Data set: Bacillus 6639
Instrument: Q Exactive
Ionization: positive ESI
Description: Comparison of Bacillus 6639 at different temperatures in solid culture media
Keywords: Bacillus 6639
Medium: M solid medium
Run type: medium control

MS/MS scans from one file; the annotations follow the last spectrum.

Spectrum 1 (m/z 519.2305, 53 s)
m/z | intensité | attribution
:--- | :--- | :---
84.045 | 64 | C4H6NO+
86.097 | 38 | C5H12N+
102.055 | 75 | C4H8NO2+
117.876 | 3 | 
129.066 | 6 | C5H9N2O2+
130.050 | 34 | C5H8NO3+
141.066 | 5 | C6H9N2O2+
144.066 | 5 | C6H10NO3+
148.061 | 29 | C5H10NO4+
197.128 | 68 | C10H17N2O2+
213.088 | 7 | C9H13N2O4+
215.139 | 79 | C10H19N2O3+
225.124 | 32 | C11H17N2O3+
241.082 | 56 | C10H13N2O5+
243.134 | 20 | C11H19N2O4+
244.130 | 5 | C10H18N3O4+
259.093 | 100 | C10H15N2O6+
277.103 | 22 | C10H17N2O7+
354.166 | 13 | C16H24N3O6+
372.177 | 6 | C16H26N3O7+
Spectrum 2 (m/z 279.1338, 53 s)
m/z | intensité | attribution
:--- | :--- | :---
80.948 | 7 | 
84.081 | 2 | 
86.097 | 2 | 
91.054 | 6 | C7H7+ benzyl/tropylium
108.046 | 1 | 
114.055 | 2 | C5H8NO2+ (*N1CCCC1C(=O)O)
116.071 | 100 | C5H10NO2+ (*N1CCCC1C(=O)O)
119.049 | 6 | C8H7O+
136.076 | 100 | C8H10NO+ tyrosine immonium
147.044 | 5 | C9H7O2+
149.024 | 6 | 
154.180 | 1 | 
204.044 | 2 | 
226.856 | 1 | 
234.112 | 1 | C13H16NO3+ loss of CH3NO
262.107 | 3 | C14H16NO4+ loss of NH3
279.134 | 22 | C14H19N2O4+ precursor
Spectrum 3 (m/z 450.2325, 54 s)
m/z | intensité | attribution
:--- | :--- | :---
86.096 | 1 | 
115.058 | 1 | 
138.053 | 5 | C5H9NNaO2+
139.996 | 1 | 
151.047 | 1 | 
164.069 | 1 | 
169.058 | 1 | C5H10N2NaO3+
198.943 | 1 | 
213.047 | 1 | 
225.121 | 13 | C9H18N2NaO3+
233.126 | 1 | 
266.112 | 2 | C10H17N3NaO4+
304.163 | 2 | 
322.174 | 28 | 
405.210 | 26 | C18H30N4NaO5+ loss of CH3NO
433.205 | 10 | C19H30N4NaO6+ loss of NH3
450.232 | 100 | C19H33N5NaO6+ precursor
Spectrum 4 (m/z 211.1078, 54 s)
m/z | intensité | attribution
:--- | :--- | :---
80.948 | 17 | 
84.045 | 18 | C4H6NO+
84.081 | 2 | 
85.040 | 25 | C3H5N2O+
86.096 | 2 | 
96.081 | 7 | C6H10N+
113.034 | 15 | C4H5N2O2+ loss of C6H10O
113.107 | 32 | C6H13N2+ loss of C4H2O3
124.076 | 3 | 
138.091 | 5 | C8H12NO+ loss of C2H3NO2
141.102 | 100 | C7H13N2O+ loss of C3H2O2
155.118 | 3 | 
165.111 | 2 | 
169.097 | 21 | C8H13N2O2+ loss of C2H2O
183.113 | 25 | C9H15N2O2+ loss of CO
187.916 | 2 | 
193.105 | 6 | 
211.107 | 29 | C10H15N2O3+ precursor
Spectrum 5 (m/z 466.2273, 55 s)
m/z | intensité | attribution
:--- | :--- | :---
76.104 | 1 | 
82.026 | 1 | 
128.032 | 1 | C3H7NNaO3+
138.053 | 4 | C5H9NNaO2+
165.032 | 1 | 
195.110 | 1 | 
211.106 | 2 | C8H16N2NaO3+
241.116 | 11 | C9H18N2NaO4+
266.111 | 3 | 
276.218 | 1 | 
308.158 | 5 | 
320.159 | 3 | C14H23N3NaO4+
338.169 | 21 | 
351.170 | 1 | 
391.195 | 6 | C17H28N4NaO5+ loss of C2H5NO2
421.206 | 22 | C18H30N4NaO6+ loss of CH3NO
436.216 | 4 | C18H31N5NaO6+ loss of CH2O
449.202 | 8 | C19H30N4NaO7+ loss of NH3
466.227 | 100 | C19H33N5NaO7+ precursor
Spectrum 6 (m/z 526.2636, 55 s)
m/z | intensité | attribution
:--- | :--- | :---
84.045 | 2 | 
86.096 | 21 | C5H12N+
110.071 | 100 | C5H8N3+
138.066 | 2 | 
156.077 | 6 | C6H10N3O2+
159.077 | 1 | 
169.061 | 3 | 
181.108 | 2 | 
187.071 | 6 | C7H11N2O4+
194.093 | 2 | 
209.103 | 17 | 
227.114 | 44 | C9H15N4O3+
251.152 | 1 | 
340.199 | 2 | 
391.208 | 6 | 
397.220 | 3 | 
409.221 | 2 | 
419.203 | 5 | C19H27N6O5+
437.215 | 5 | C19H29N6O6+ loss of C3H7NO2
456.931 | 1 | 
508.251 | 22 | C22H34N7O7+ loss of H2O
526.264 | 32 | C22H36N7O8+ precursor
Spectrum 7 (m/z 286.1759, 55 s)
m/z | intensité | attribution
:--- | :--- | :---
86.097 | 2 | 
110.072 | 1 | 
116.071 | 100 | C5H10NO2+
118.087 | 1 | 
127.086 | 12 | C6H11N2O+
129.102 | 1 | 
143.118 | 39 | C7H15N2O+
155.081 | 5 | C7H11N2O2+
171.113 | 11 | C8H15N2O2+
197.092 | 2 | 
211.107 | 2 | 
229.156 | 1 | 
258.083 | 1 | 
286.174 | 1 | C13H24N3O4+ precursor
Spectrum 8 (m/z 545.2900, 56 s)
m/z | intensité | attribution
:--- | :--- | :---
84.044 | 11 | C4H6NO+
86.097 | 4 | 
119.082 | 24 | C4H11N2O2+
153.103 | 7 | C8H13N2O+
171.113 | 5 | C8H15N2O2+
178.050 | 2 | 
181.097 | 8 | C9H13N2O2+
195.076 | 14 | C9H11N2O3+
199.108 | 8 | C9H15N2O3+
202.119 | 2 | 
212.103 | 3 | 
213.088 | 11 | 
215.139 | 100 | C10H19N2O3+
230.114 | 62 | C9H16N3O4+
252.098 | 3 | 
285.157 | 2 | 
296.125 | 3 | 
298.174 | 10 | 
314.135 | 7 | C13H20N3O6+
316.187 | 25 | C14H26N3O5+
331.160 | 22 | C13H23N4O6+
527.283 | 9 | C23H39N6O8+ loss of H2O
Spectrum 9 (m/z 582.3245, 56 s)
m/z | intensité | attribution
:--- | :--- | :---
77.927 | 1 | 
84.045 | 5 | C4H6NO+
84.081 | 27 | C5H10N+
104.912 | 1 | 
129.066 | 3 | 
129.102 | 100 | C6H13N2O+
136.182 | 1 | 
167.081 | 7 | C8H11N2O2+
180.077 | 6 | C8H10N3O2+
195.077 | 2 | 
201.895 | 2 | 
215.140 | 21 | C10H19N2O3+
233.883 | 1 | 
240.135 | 11 | C11H18N3O3+
351.165 | 2 | 
368.192 | 2 | 
465.245 | 2 | 
484.243 | 3 | 
582.326 | 48 | C26H44N7O8+ precursor
Spectrum 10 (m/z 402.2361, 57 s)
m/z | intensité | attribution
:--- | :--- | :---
84.081 | 14 | C5H10N+
86.096 | 55 | C5H12N+
87.055 | 5 | C3H7N2O+
129.102 | 25 | C6H13N2O+
133.061 | 100 | C4H9N2O3+
143.118 | 4 | 
157.097 | 13 | C7H13N2O2+
171.113 | 47 | C8H15N2O2+
215.103 | 10 | C9H15N2O4+
225.159 | 25 | C12H21N2O2+
232.129 | 33 | C9H18N3O4+
234.082 | 3 | 
266.201 | 3 | 
270.181 | 28 | C13H24N3O3+
289.150 | 6 | C11H21N4O5+
385.208 | 6 | C17H29N4O6+ loss of NH3
402.234 | 15 | C17H32N5O6+ precursor
Spectrum 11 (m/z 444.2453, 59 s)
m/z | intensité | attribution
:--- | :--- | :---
84.044 | 1 | 
86.097 | 3 | 
87.055 | 1 | 
115.086 | 1 | 
130.050 | 9 | C5H8NO3+
147.076 | 33 | C5H11N2O3+
173.129 | 11 | C8H17N2O2+
201.123 | 2 | 
227.103 | 7 | C10H15N2O4+
244.129 | 100 | C10H18N3O4+
Spectrum 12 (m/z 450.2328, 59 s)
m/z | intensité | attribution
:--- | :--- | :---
138.053 | 4 | C5H9NNaO2+
151.048 | 1 | 
164.068 | 2 | C7H11NNaO2+
169.059 | 2 | C5H10N2NaO3+
225.121 | 13 | C9H18N2NaO3+
261.122 | 1 | 
266.111 | 3 | 
276.168 | 2 | 
304.163 | 2 | 
322.174 | 27 | 
387.200 | 1 | 
405.211 | 24 | C18H30N4NaO5+ loss of CH3NO
433.206 | 10 | C19H30N4NaO6+ loss of NH3
450.232 | 100 | C19H33N5NaO6+ precursor
Spectrum 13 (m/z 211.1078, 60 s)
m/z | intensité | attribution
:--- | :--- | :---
80.948 | 39 | 
84.045 | 26 | C4H6NO+
84.081 | 4 | C5H10N+
85.040 | 40 | C3H5N2O+
86.097 | 5 | C5H12N+
89.043 | 4 | 
96.081 | 10 | C6H10N+
113.035 | 34 | C4H5N2O2+ loss of C6H10O
113.107 | 35 | C6H13N2+ loss of C4H2O3
138.092 | 4 | C8H12NO+ loss of C2H3NO2
141.102 | 100 | C7H13N2O+ loss of C3H2O2
155.118 | 4 | 
165.111 | 4 | 
169.097 | 39 | C8H13N2O2+ loss of C2H2O
183.113 | 36 | C9H15N2O2+ loss of CO
193.106 | 4 | 
211.107 | 45 | C10H15N2O3+ precursor
Spectrum 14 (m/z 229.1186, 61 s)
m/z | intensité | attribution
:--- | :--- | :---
84.045 | 61 | C4H6NO+
86.097 | 34 | C5H12N+
116.071 | 63 | C5H10NO2+
118.086 | 52 | C5H12NO2+
138.091 | 9 | C8H12NO+ loss of C2H5NO3
155.118 | 8 | C8H15N2O+ loss of C2H2O3
183.113 | 100 | C9H15N2O2+ loss of CH2O2
211.108 | 4 | C10H15N2O3+ loss of H2O
212.111 | 2 | 
229.119 | 12 | C10H17N2O4+ precursor
Spectrum 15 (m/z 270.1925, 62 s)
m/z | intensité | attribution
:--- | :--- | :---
84.045 | 16 | C4H6NO+
86.097 | 4 | C5H12N+
98.060 | 6 | C5H8NO+
118.086 | 21 | C5H12NO2+
138.091 | 4 | C8H12NO+
141.103 | 1 | 
155.081 | 1 | 
155.118 | 4 | C8H15N2O+
166.123 | 1 | 
182.165 | 4 | C10H20N3+ loss of C2H4N2O2
183.113 | 52 | C9H15N2O2+ loss of C3H9N3
183.149 | 22 | C10H19N2O+ loss of C2H5N3O
210.160 | 3 | C11H20N3O+ loss of CH4N2O
211.109 | 3 | 
211.144 | 77 | C11H19N2O2+ loss of CH5N3
225.171 | 1 | 
228.171 | 1 | 
229.119 | 25 | 
236.139 | 1 | 
253.166 | 14 | C12H21N4O2+ loss of NH3
270.192 | 100 | C12H24N5O2+ precursor
Spectrum 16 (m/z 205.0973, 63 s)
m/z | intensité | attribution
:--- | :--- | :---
118.065 | 9 | C8H8N+ loss of C3H5NO2
132.081 | 4 | C9H10N+ loss of C2H3NO2
142.065 | 1 | C10H8N+ loss of CH5NO2
144.081 | 12 | C10H10N+ loss of CH3NO2
146.060 | 72 | C9H8NO+ loss of C2H5NO
159.092 | 8 | C10H11N2+ loss of CH2O2
170.060 | 4 | C11H8NO+ loss of H2O + NH3
188.070 | 100 | C11H10NO2+ loss of NH3
205.097 | 1 | C11H13N2O2+ precursor
Spectrum 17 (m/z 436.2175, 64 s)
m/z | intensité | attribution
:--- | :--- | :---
83.903 | 1 | 
86.097 | 1 | 
110.072 | 1 | 
113.062 | 1 | 
138.053 | 4 | C5H9NNaO2+
169.060 | 1 | 
211.105 | 11 | C8H16N2NaO3+
223.164 | 1 | 
262.152 | 2 | 
266.111 | 1 | 
290.147 | 1 | 
308.158 | 28 | 
311.957 | 1 | 
391.196 | 20 | C17H28N4NaO5+ loss of CH3NO
401.949 | 1 | 
419.192 | 10 | C18H28N4NaO6+ loss of NH3
436.217 | 100 | C18H31N5NaO6+ precursor
Spectrum 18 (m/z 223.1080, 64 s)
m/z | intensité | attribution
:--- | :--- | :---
84.045 | 2 | 
120.081 | 100 | C8H10N+ phenylalanine immonium
131.049 | 2 | C9H7O+ loss of C2H8N2O2
149.060 | 2 | C9H9O2+ (*C(Cc1ccccc1)C(=O)O)
166.086 | 56 | C9H12NO2+ (*NC(Cc1ccccc1)C(=O)O)
177.102 | 19 | C10H13N2O+ loss of CH2O2
223.108 | 4 | C11H15N2O3+ precursor
Spectrum 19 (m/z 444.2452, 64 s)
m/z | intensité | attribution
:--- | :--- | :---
86.097 | 3 | 
87.055 | 1 | 
130.050 | 8 | C5H8NO3+
147.076 | 32 | C5H11N2O3+
173.129 | 12 | C8H17N2O2+
201.123 | 2 | 
227.103 | 7 | C10H15N2O4+
244.129 | 100 | C10H18N3O4+
Spectrum 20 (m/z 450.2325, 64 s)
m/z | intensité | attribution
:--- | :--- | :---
138.053 | 5 | C5H9NNaO2+
151.048 | 1 | 
152.032 | 1 | 
164.068 | 2 | C7H11NNaO2+
169.059 | 1 | 
225.121 | 14 | C9H18N2NaO3+
261.121 | 2 | C12H18N2NaO3+
266.111 | 2 | 
276.168 | 1 | 
303.179 | 1 | 
304.163 | 2 | 
322.174 | 30 | 
405.211 | 27 | C18H30N4NaO5+ loss of CH3NO
433.206 | 9 | C19H30N4NaO6+ loss of NH3
450.232 | 100 | C19H33N5NaO6+ precursor
Spectrum 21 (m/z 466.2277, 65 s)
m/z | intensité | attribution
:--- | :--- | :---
128.032 | 1 | 
138.053 | 4 | C5H9NNaO2+
151.048 | 1 | 
169.058 | 2 | C5H10N2NaO3+
195.110 | 1 | C8H16N2NaO2+
211.105 | 2 | C8H16N2NaO3+
241.116 | 11 | C9H18N2NaO4+
266.112 | 2 | 
292.164 | 2 | C13H23N3NaO3+
308.158 | 5 | 
320.159 | 3 | 
338.169 | 22 | 
351.171 | 2 | 
391.196 | 5 | C17H28N4NaO5+ loss of C2H5NO2
419.189 | 2 | C18H28N4NaO6+ loss of CH5NO
421.148 | 1 | 
421.206 | 20 | C18H30N4NaO6+ loss of CH3NO
436.216 | 4 | C18H31N5NaO6+ loss of CH2O
449.200 | 9 | C19H30N4NaO7+ loss of NH3
466.227 | 100 | C19H33N5NaO7+ precursor
Spectrum 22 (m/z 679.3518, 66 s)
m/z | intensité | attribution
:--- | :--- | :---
86.097 | 6 | C5H12N+
110.071 | 100 | C5H8N3+
147.076 | 4 | C5H11N2O3+
155.093 | 39 | C6H11N4O+
168.077 | 4 | 
186.088 | 11 | C7H12N3O3+
220.119 | 3 | 
221.104 | 5 | C10H13N4O2+
244.129 | 39 | C10H18N3O4+
248.115 | 6 | C11H14N5O2+
249.098 | 22 | 
260.113 | 3 | 
266.125 | 56 | 
269.327 | 3 | 
287.124 | 11 | 
288.108 | 21 | 
305.135 | 24 | 
323.146 | 33 | 
373.198 | 4 | 
408.234 | 23 | 
436.229 | 58 | 
679.353 | 59 | C29H47N10O9+ precursor
Spectrum 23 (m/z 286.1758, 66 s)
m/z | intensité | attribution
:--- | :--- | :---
86.097 | 6 | C5H12N+
110.071 | 2 | 
116.071 | 100 | C5H10NO2+
127.087 | 70 | C6H11N2O+
128.071 | 2 | 
129.103 | 4 | 
141.102 | 6 | C7H13N2O+
143.118 | 46 | C7H15N2O+
155.082 | 44 | C7H11N2O2+
171.113 | 9 | C8H15N2O2+
173.091 | 3 | 
211.108 | 10 | C10H15N2O3+ loss of C3H9NO
229.155 | 14 | C11H21N2O3+ loss of C2H3NO
240.172 | 1 | 
269.148 | 1 | 
286.176 | 8 | C13H24N3O4+ precursor
Spectrum 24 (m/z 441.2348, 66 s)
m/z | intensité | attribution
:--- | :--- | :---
84.045 | 3 | 
116.071 | 33 | C5H10NO2+
120.080 | 2 | 
146.060 | 2 | 
166.087 | 3 | 
169.134 | 100 | C9H17N2O+
176.078 | 2 | 
181.098 | 3 | 
188.071 | 4 | 
197.128 | 64 | C10H17N2O2+
209.092 | 3 | 
216.175 | 2 | 
227.103 | 83 | C10H15N2O4+
229.118 | 7 | C10H17N2O4+
245.114 | 9 | C10H17N2O5+
256.991 | 2 | 
308.160 | 2 | 
326.171 | 58 | C15H24N3O5+
441.236 | 19 | C20H33N4O7+ precursor
Spectrum 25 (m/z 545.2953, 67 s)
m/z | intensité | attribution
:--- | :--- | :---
84.045 | 5 | C4H6NO+
86.096 | 7 | C5H12N+
119.082 | 28 | C4H11N2O2+
153.103 | 8 | C8H13N2O+
171.113 | 4 | 
181.097 | 5 | C9H13N2O2+
195.076 | 12 | C9H11N2O3+
199.108 | 9 | C9H15N2O3+
202.119 | 1 | 
212.103 | 5 | C9H14N3O3+
213.087 | 13 | C9H13N2O4+
215.139 | 100 | C10H19N2O3+
230.114 | 82 | C9H16N3O4+
252.096 | 6 | 
270.107 | 2 | 
296.124 | 5 | C13H18N3O5+
298.176 | 11 | C14H24N3O4+
313.151 | 2 | 
314.135 | 5 | C13H20N3O6+
316.186 | 26 | C14H26N3O5+
331.162 | 25 | C13H23N4O6+
527.282 | 9 | C23H39N6O8+ loss of H2O

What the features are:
1 (519.2305): C21H35N4O11+; most likely C21H34N4O11 as [M+H]+. No structure assigned. Likely class: Polypeptides.
Chance of each structure for C21H34N4O11 [M+H]+: CC(C)CC(NC(=O)C(N)CCC(=O)O)C(=O)NC(CCC(=O)O)C(=O)NC(CCC(=O)O)C(=O)O (in silico) 15% | not listed 85%
2 (279.1338): Neutral formula C14H18N2O4 ([M+H]+); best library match tyrosyl-proline, SMILES C1CC(C(=O)O)N(C(=O)C(N)Cc2ccc(O)cc2)C1. (Carboxylic acids and derivatives)
3 (450.2325): C19H33N5NaO6+; most likely C19H33N5O6 as [M+Na]+. No structure assigned. Likely class: Polypeptides. Estimated probability 0.99.
Chance of each structure for C19H33N5O6 [M+Na]+: CC(C)CC(NC(=O)C(C)N)C(=O)N1CCCC1C(=O)NC(CCC(N)=O)C(=O)O (in silico) 14% | CCC(C)C(NC(=O)C(C)N)C(=O)N1CCCC1C(=O)NC(CCC(N)=O)C(=O)O (in silico) 5% | not listed 81%
4 (211.1078): The ion is C10H15N2O3+.
Chance of each structure: CC(C)CC1NC(=O)C(CC(=O)O)NC1=O as [M+H-H2O]+ 25% | 1-acetyl-3-(2-methylpropylidene)piperazine-2,5-dione, CC(=O)N1CC(=O)NC(=CC(C)C)C1=O as [M+H]+ 8% | not listed 67%
5 (466.2273): C19H33N5NaO7+; most likely C19H33N5O7 as [M+Na]+. No structure assigned. Estimated probability 0.97.
6 (526.2636): C22H36N7O8+; most likely C22H35N7O8 as [M+H]+. No structure assigned. Likely class: Polypeptides. Estimated probability 0.99.
Chance of each structure for C22H35N7O8 [M+H]+: CCC(C)C(NC(=O)CNC(=O)C(N)CCC(=O)O)C(=O)NC(Cc1cnc[nH]1)C(=O)NC(C)C(=O)O (in silico) 14% | CC(C)CC(NC(=O)CNC(=O)C(N)CCC(=O)O)C(=O)NC(Cc1cnc[nH]1)C(=O)NC(C)C(=O)O 8% | not listed 78%
7 (286.1759): C13H24N3O4+; most likely C13H23N3O4 as [M+H]+. No structure assigned. Likely class: Carboxylic acids and derivatives. Estimated probability 0.97.
Chance of each structure for C13H23N3O4 [M+H]+: Gly-Leu-Pro, CC(C)CC(NC(=O)CN)C(=O)N1CCCC1C(=O)O 14% | Ala-Val-Pro, CC(N)C(=O)NC(C(=O)N1CCCC1C(=O)O)C(C)C 9% | Gly-Ile-Pro, CCC(C)C(NC(=O)CN)C(=O)N1CCCC1C(=O)O 6% | CC(C)CC(N)C(=O)NCC(=O)N1CCCC1C(=O)O 6% | Val-Ala-Pro, CC(NC(=O)C(N)C(C)C)C(=O)N1CCCC1C(=O)O 3% | not listed 62%
8 (545.2900): C23H41N6O9+; most likely C23H40N6O9 as [M+H]+. No structure assigned. Likely class: Carboxylic acids and derivatives.
Chance of each structure for C23H40N6O9 [M+H]+: CC(C)C(NC(=O)C1CCCN1C(=O)C(NC(=O)C(CCC(N)=O)NC(=O)C(N)C(C)O)C(C)O)C(=O)O (in silico) 22% | not listed 78%
9 (582.3245): The ion is C26H44N7O8+.
10 (402.2361): C17H32N5O6+; most likely C17H31N5O6 as [M+H]+. No structure assigned. Likely class: Polypeptides. Estimated probability 0.98.
Chance of each structure for C17H31N5O6 [M+H]+: CCC(C)C(N)C(=O)NCC(=O)NC(C(=O)NC(CC(N)=O)C(=O)O)C(C)C (in silico) 7% | CC(C)CC(N)C(=O)NCC(=O)NC(C(=O)NC(CC(N)=O)C(=O)O)C(C)C (in silico) 5% | not listed 88%
11 (444.2453): C19H34N5O7+; most likely C19H33N5O7 as [M+H]+. No structure assigned.
Chance of each structure for C19H33N5O7 [M+H]+: CCC(C)C(NC(=O)C(N)CO)C(=O)N1CCCC1C(=O)NC(CCC(N)=O)C(=O)O (in silico) 13% | CC(C)CC(NC(=O)C(N)CO)C(=O)N1CCCC1C(=O)NC(CCC(N)=O)C(=O)O (in silico) 6% | not listed 81%
12 (450.2328): C19H33N5NaO6+; most likely C19H33N5O6 as [M+Na]+. No structure assigned. Likely class: Polypeptides. Estimated probability 0.99.
Chance of each structure for C19H33N5O6 [M+Na]+: CC(C)CC(NC(=O)C(C)N)C(=O)N1CCCC1C(=O)NC(CCC(N)=O)C(=O)O (in silico) 14% | CCC(C)C(NC(=O)C(C)N)C(=O)N1CCCC1C(=O)NC(CCC(N)=O)C(=O)O (in silico) 5% | not listed 81%
13 (211.1078): The ion is C10H15N2O3+. Likely class: Carboxylic acids and derivatives.
Chance of each structure: CC(C)CC1NC(=O)C(CC(=O)O)NC1=O as [M+H-H2O]+ 25% | 1-acetyl-3-(2-methylpropylidene)piperazine-2,5-dione, CC(=O)N1CC(=O)NC(=CC(C)C)C1=O as [M+H]+ 8% | not listed 67%
14 (229.1186): [M+H]+ of C10H16N2O4. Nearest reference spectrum Pyroglutamylvaline, CC(C)C(NC(=O)C1CCC(=O)N1)C(=O)O; the fit is partial, so an isomer is as likely.
15 (270.1925): C12H24N5O2+; most likely C12H23N5O2 as [M+H]+. No structure assigned. Likely class: Carboxylic acids and derivatives.
Chance of each structure for C12H23N5O2 [M+H]+: cyclo(L-Leu-Arg), CC(C)CC1NC(=O)C(CCCNC(=N)N)NC1=O 50% | CCC(C)C1NC(=O)C(CCCNC(=N)N)NC1=O (in silico) 6% | not listed 44%
16 (205.0973): Neutral formula C11H12N2O2 ([M+H]+); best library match Tryptophan, SMILES NC(Cc1c[nH]c2ccccc12)C(=O)O. Alternative with the same formula: O=C(O)CNCc1c[nH]c2ccccc12. Belongs to Indoles and derivatives.
17 (436.2175): C18H31N5NaO6+; most likely C18H31N5O6 as [M+Na]+. No structure assigned. Likely class: Polypeptides.
Chance of each structure for C18H31N5O6 [M+Na]+: CC(C)CC(N)C(=O)NCC(=O)N1CCCC1C(=O)NC(CCC(N)=O)C(=O)O (in silico) 7% | CCC(C)C(N)C(=O)NCC(=O)N1CCCC1C(=O)NC(CCC(N)=O)C(=O)O (in silico) 3% | not listed 90%
18 (223.1080): [M+H]+, C11H14N2O3, NCC(=O)NC(Cc1ccccc1)C(=O)O, Glycyl-L-phenylalanine [level 2]. Class: Organic acids and derivatives / Carboxylic acids and derivatives.
19 (444.2452): C19H34N5O7+; most likely C19H33N5O7 as [M+H]+. No structure assigned. Estimated probability 0.99.
Chance of each structure for C19H33N5O7 [M+H]+: CCC(C)C(NC(=O)C(N)CO)C(=O)N1CCCC1C(=O)NC(CCC(N)=O)C(=O)O (in silico) 13% | CC(C)CC(NC(=O)C(N)CO)C(=O)N1CCCC1C(=O)NC(CCC(N)=O)C(=O)O (in silico) 6% | not listed 81%
20 (450.2325): C19H33N5NaO6+; most likely C19H33N5O6 as [M+Na]+. No structure assigned. Likely class: Polypeptides. Estimated probability 0.99.
Chance of each structure for C19H33N5O6 [M+Na]+: CC(C)CC(NC(=O)C(C)N)C(=O)N1CCCC1C(=O)NC(CCC(N)=O)C(=O)O (in silico) 14% | CCC(C)C(NC(=O)C(C)N)C(=O)N1CCCC1C(=O)NC(CCC(N)=O)C(=O)O (in silico) 5% | not listed 81%
21 (466.2277): C19H33N5NaO7+; most likely C19H33N5O7 as [M+Na]+. No structure assigned.
22 (679.3518): C29H47N10O9+; most likely C29H46N10O9 as [M+H]+. No structure assigned. Likely class: Polypeptides. Estimated probability 0.96.
Chance of each structure for C29H46N10O9 [M+H]+: CC(C)CC(NC(=O)CNC(=O)C(CCC(N)=O)NC(=O)C(N)Cc1cnc[nH]1)C(=O)N1CCCC1C(=O)NC(CCC(N)=O)C(=O)O 46% | CCC(C)C(NC(=O)CNC(=O)C(CCC(N)=O)NC(=O)C(N)Cc1cnc[nH]1)C(=O)N1CCCC1C(=O)NC(CCC(N)=O)C(=O)O (in silico) 5% | not listed 49%
23 (286.1758): C13H24N3O4+; most likely C13H23N3O4 as [M+H]+. No structure assigned. Likely class: Carboxylic acids and derivatives. Estimated probability 1.00.
Chance of each structure for C13H23N3O4 [M+H]+: Gly-Leu-Pro, CC(C)CC(NC(=O)CN)C(=O)N1CCCC1C(=O)O 15% | Gly-Ile-Pro, CCC(C)C(NC(=O)CN)C(=O)N1CCCC1C(=O)O 5% | not listed 80%
24 (441.2348): C20H33N4O7+; most likely C20H32N4O7 as [M+H]+. No structure assigned. Likely class: Polypeptides. Estimated probability 1.00.
Chance of each structure for C20H32N4O7 [M+H]+: CC(C)C(NC(=O)C1CCCN1)C(=O)NC(CCC(=O)O)C(=O)N1CCCC1C(=O)O (in silico) 22% | not listed 78%
25 (545.2953): C23H41N6O9+; most likely C23H40N6O9 as [M+H]+. No structure assigned. Likely class: Carboxylic acids and derivatives. Estimated probability 0.98.
Chance of each structure for C23H40N6O9 [M+H]+: CC(C)C(NC(=O)C1CCCN1C(=O)C(NC(=O)C(CCC(N)=O)NC(=O)C(N)C(C)O)C(C)O)C(=O)O (in silico) 22% | not listed 78%
